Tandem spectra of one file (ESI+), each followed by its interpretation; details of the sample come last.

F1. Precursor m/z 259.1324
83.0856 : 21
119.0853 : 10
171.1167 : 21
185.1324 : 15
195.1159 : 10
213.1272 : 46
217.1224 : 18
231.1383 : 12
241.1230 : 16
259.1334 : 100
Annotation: Peaks explained: 217.1224 C14H17O2+, 213.1272 C15H17O+, 171.1167 C13H15+, 83.0856 C6H11+. Ion formula C16H19O3+; adduct and structure open. RT = 3.2 min

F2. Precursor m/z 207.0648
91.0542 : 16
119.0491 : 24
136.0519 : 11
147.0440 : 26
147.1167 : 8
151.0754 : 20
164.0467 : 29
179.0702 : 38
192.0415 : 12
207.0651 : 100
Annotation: Assigned ions: 179.0702 C10H11O3+, 147.0440 C9H7O2+, 119.0491 C8H7O+. Ion formula C11H11O4+; adduct and structure open. RT = 3.9 min

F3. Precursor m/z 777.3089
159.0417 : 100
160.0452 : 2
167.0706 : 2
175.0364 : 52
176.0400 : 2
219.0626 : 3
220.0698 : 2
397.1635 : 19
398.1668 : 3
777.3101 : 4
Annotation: No annotation. RT = 3.6 min

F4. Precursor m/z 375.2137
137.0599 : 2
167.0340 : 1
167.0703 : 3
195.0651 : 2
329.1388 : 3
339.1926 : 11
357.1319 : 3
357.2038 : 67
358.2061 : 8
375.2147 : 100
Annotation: Likely formula C20H32O5 ([M+Na]+, ion C20H32NaO5+). RT = 3.8 min.
Chance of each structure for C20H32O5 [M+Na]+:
  0.14 Prostaglandin E2, CCCCCC(O)C=CC1C(O)CC(=O)C1CC=CCCCC(=O)O
  0.11 PGI2, CCCCCC(O)C=CC1C(O)CC2OC(=CCCCC(=O)O)CC21
  0.05 CC1=CC(=O)CC(C)(O)C2C(O)CC(C)(O)C2C(=O)C(C(C)C)CC1
  0.70 something else

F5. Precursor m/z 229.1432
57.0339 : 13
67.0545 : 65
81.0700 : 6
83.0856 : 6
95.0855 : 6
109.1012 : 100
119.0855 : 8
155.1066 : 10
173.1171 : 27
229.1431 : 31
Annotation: Assigned ions: 173.1171 C9H17O3+, 155.1066 C9H15O2+, 119.0855 C9H11+, 109.1012 C8H13+, 67.0545 C5H7+, 57.0339 C3H5O+. Likely formula C12H20O4 ([M+H]+, ion C12H21O4+). RT = 3.2 min

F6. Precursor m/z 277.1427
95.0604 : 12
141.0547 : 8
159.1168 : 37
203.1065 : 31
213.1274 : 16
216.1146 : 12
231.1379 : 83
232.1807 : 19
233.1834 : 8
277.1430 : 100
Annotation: Ion formula C16H21O4+; adduct and structure open. RT = 3.4 min

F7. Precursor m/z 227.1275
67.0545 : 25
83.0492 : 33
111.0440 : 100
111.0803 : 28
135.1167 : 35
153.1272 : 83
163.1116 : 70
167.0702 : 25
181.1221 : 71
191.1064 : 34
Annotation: Main product ions: 191.1064 C12H15O2+, 181.1221 C11H17O2+, 163.1116 C11H15O+, 153.1272 C10H17O+, 135.1167 C10H15+, 111.0440 C6H7O2+. Ion formula C12H19O4+; adduct and structure open. RT = 3.5 min

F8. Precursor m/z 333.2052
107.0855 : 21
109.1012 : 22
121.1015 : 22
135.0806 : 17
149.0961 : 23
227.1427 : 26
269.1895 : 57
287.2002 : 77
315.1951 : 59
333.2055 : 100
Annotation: Likely formula C20H28O4 ([M+H]+, ion C20H29O4+). RT = 3.5 min

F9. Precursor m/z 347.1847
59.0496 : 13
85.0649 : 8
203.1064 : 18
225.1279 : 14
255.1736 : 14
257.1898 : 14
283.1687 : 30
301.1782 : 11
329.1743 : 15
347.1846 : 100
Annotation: Ion formula C20H27O5+; adduct and structure open. RT = 3.4 min

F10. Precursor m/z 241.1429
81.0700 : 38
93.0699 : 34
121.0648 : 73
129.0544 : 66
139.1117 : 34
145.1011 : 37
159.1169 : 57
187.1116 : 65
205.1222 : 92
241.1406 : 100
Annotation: No confident match or formula. RT = 3.5 min

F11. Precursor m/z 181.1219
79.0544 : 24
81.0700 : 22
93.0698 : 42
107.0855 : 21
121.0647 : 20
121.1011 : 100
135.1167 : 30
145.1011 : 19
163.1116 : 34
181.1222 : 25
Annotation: Ion formula C11H17O2+; adduct and structure open. RT = 3.4 min

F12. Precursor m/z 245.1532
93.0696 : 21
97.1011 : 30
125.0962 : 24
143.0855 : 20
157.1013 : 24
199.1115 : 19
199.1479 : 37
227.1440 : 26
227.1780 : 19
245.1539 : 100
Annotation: Ion formula C16H21O2+; adduct and structure open. RT = 3.6 min

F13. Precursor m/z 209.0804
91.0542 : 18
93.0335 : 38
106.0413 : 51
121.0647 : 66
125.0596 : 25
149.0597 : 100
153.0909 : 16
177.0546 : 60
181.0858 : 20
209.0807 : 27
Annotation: Ion formula C11H13O4+; adduct and structure open. RT = 3.3 min

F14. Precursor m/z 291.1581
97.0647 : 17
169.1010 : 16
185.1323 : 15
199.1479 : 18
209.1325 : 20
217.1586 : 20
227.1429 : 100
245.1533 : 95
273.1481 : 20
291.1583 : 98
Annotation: Assigned ions: 245.1533 C16H21O2+, 227.1429 C16H19O+. Likely formula C17H22O4 ([M+H]+, ion C17H23O4+). RT = 3.3 min

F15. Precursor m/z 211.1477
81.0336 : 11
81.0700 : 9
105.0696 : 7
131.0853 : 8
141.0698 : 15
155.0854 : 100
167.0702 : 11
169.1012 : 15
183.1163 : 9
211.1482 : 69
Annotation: Fragments: 169.1012 C13H13+, 155.0854 C12H11+, 141.0698 C11H9+, 81.0700 C6H9+. Ion formula C16H19+; adduct and structure open. RT = 3.8 min

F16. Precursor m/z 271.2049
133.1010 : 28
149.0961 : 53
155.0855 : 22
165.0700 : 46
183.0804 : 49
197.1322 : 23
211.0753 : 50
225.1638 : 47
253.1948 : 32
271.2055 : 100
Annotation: Ion formula C19H27O+; adduct and structure open. RT = 3.8 min

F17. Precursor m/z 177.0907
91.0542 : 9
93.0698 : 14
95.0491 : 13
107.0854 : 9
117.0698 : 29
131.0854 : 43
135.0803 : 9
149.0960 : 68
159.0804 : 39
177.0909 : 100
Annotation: Ion formula C11H13O2+; adduct and structure open. RT = 3.1 min

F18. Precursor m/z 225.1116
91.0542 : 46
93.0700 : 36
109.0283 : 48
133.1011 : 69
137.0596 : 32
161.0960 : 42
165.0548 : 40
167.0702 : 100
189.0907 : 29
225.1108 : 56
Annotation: Peaks explained: 167.0702 C9H11O3+, 133.1011 C10H13+. Ion formula C12H17O4+; adduct and structure open. RT = 3.7 min

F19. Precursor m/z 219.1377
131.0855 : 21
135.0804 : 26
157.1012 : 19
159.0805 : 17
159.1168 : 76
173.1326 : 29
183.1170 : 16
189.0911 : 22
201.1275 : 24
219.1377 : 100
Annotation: Ion formula C14H19O2+; adduct and structure open. RT = 3.7 min

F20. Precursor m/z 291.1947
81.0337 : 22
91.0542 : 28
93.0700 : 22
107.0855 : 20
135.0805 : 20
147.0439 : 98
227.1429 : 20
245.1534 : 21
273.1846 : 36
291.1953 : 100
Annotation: Main product ions: 273.1846 C18H25O2+, 147.0439 C9H7O2+, 91.0542 C7H7+. Ion formula C18H27O3+; adduct and structure open. RT = 3.4 min

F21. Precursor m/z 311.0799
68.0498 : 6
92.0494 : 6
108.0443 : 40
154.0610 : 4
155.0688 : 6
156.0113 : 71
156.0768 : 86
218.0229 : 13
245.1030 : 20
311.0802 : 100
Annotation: Main product ions: 245.1030 C12H13N4O2+, 156.0768 C6H10N3O2+, 156.0113 C6H6NO2S+, 108.0443 C6H6NO+. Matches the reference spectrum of Sulfadimethoxine. Formula C12H14N4O4S, ion [M+H]+, structure O(C)c1cc(NS(=O)(=O)c2ccc(N)cc2)nc(OC)n1. Could also be Sulfadoxine (COc1ncnc(NS(=O)(=O)c2ccc(N)cc2)c1OC). (Benzenoids > Benzene and substituted derivatives). RT = 3.7 min

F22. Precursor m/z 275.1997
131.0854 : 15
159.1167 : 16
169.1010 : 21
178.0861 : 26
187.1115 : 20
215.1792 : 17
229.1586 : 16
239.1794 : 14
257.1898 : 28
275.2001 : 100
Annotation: Ion formula C18H27O2+; adduct and structure open. RT = 3.6 min

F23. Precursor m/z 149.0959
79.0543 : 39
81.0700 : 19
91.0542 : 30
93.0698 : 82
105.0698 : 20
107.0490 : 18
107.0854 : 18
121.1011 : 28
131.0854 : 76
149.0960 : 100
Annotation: Fragment formulas: 131.0854 C10H11+, 93.0698 C7H9+, 79.0543 C6H7+. Ion formula C10H13O+; adduct and structure open. RT = 3.4 min

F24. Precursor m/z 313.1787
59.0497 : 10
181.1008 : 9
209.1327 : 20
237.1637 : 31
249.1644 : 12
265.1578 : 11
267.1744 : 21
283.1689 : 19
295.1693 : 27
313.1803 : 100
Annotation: Peaks explained: 295.1693 C20H23O2+, 237.1637 C18H21+. Ion formula C20H25O3+; adduct and structure open. RT = 3.4 min

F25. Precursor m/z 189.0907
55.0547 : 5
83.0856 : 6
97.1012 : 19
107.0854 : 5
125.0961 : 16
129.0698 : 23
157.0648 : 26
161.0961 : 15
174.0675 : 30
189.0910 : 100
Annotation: Ion formula C12H13O2+; adduct and structure open. RT = 3.1 min

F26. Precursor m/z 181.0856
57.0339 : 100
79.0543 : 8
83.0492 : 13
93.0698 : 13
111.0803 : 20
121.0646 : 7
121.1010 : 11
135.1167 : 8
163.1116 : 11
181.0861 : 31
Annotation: Likely formula C10H12O3 ([M+H]+, ion C10H13O3+). RT = 3.5 min.
Chance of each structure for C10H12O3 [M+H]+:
  0.26 CCC(=O)c1ccc(O)c(OC)c1
  0.74 something else

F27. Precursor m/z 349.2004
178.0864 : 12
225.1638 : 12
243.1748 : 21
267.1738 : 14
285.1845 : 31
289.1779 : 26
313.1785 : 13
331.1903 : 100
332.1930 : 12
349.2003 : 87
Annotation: Fragments: 331.1903 C20H27O4+, 285.1845 C19H25O2+. Ion formula C20H29O5+; adduct and structure open. RT = 3.2 min

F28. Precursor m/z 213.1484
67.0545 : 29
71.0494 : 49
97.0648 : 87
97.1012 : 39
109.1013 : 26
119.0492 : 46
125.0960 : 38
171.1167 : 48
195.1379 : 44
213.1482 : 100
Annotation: Ion formula C12H21O3+; adduct and structure open. RT = 3.5 min

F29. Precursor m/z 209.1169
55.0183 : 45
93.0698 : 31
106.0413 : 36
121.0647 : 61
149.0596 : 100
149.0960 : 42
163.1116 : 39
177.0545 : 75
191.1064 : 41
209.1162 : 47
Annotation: Fragments: 149.0960 C10H13O+, 149.0596 C9H9O2+, 121.0647 C8H9O+, 55.0183 C3H3O+. Ion formula C12H17O3+; adduct and structure open. RT = 3.4 min

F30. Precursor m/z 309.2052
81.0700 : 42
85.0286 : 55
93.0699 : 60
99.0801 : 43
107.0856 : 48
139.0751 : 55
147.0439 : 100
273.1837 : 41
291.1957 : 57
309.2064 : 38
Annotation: Main product ions: 291.1957 C18H27O3+, 147.0439 C9H7O2+, 93.0699 C7H9+, 85.0286 C4H5O2+. Ion formula C18H29O4+; adduct and structure open. RT = 3.2 min

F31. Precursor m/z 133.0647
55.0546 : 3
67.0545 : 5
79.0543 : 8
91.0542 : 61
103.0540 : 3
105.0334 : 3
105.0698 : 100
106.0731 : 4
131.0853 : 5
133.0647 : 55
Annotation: Ion formula C9H9O+; adduct and structure open. RT = 3.2 min

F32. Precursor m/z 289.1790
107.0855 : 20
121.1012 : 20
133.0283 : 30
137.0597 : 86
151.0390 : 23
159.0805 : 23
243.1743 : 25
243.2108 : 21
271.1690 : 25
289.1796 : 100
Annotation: Ion formula C18H25O3+; adduct and structure open. RT = 3.8 min

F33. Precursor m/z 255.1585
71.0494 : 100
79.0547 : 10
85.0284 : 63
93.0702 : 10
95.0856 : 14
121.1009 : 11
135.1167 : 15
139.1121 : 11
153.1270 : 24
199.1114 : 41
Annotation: Assigned ions: 153.1270 C10H17O+, 85.0284 C4H5O2+, 71.0494 C4H7O+. Ion formula C14H23O4+; adduct and structure open. RT = 3.7 min

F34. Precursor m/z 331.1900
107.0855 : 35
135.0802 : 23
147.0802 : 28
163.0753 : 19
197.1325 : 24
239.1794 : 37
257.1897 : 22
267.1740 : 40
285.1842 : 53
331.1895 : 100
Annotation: Ion formula C20H27O4+; adduct and structure open. RT = 3.5 min

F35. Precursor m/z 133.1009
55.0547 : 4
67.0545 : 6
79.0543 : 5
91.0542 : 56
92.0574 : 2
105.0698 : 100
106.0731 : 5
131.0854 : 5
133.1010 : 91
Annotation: Main product ions: 105.0698 C8H9+, 91.0542 C7H7+, 79.0543 C6H7+, 67.0545 C5H7+. Ion formula C10H13+; adduct and structure open. RT = 3.2 min

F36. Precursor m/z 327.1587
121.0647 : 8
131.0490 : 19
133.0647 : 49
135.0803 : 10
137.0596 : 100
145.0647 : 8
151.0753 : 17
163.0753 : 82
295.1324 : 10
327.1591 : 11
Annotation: Peaks explained: 163.0753 C10H11O2+, 137.0596 C8H9O2+, 133.0647 C9H9O+, 131.0490 C9H7O+. Ion formula C20H23O4+; adduct and structure open. RT = 3.4 min.
Chance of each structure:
  0.30 Secoisolariciresinol, COc1cc(CC(CO)C(CO)Cc2ccc(O)c(OC)c2)ccc1O as [M+H-2H2O]+
  0.03 COc1ccc2c(c1)CC(C1COc3ccc(OC)cc3C1)CO2 as [M+H]+
  0.67 something else

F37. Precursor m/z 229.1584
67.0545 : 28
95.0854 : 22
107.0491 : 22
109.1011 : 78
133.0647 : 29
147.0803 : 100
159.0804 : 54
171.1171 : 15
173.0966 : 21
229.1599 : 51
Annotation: Ion formula C16H21O+; adduct and structure open. RT = 3.5 min

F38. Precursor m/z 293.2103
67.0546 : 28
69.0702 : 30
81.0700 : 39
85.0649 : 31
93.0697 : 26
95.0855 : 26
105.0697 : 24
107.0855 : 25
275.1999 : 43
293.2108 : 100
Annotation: Fragment formulas: 275.1999 C18H27O2+, 85.0649 C5H9O+, 81.0700 C6H9+. Likely formula C18H28O3 ([M+H]+, ion C18H29O3+). Likely class: Fatty Acyls. RT = 3.3 min

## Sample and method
MS platform: Q Exactive
Preparation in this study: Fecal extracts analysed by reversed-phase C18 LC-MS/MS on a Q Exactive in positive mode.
Sample: run type: medium control
Dataset: ONR Primary - Rat - fecal
Repository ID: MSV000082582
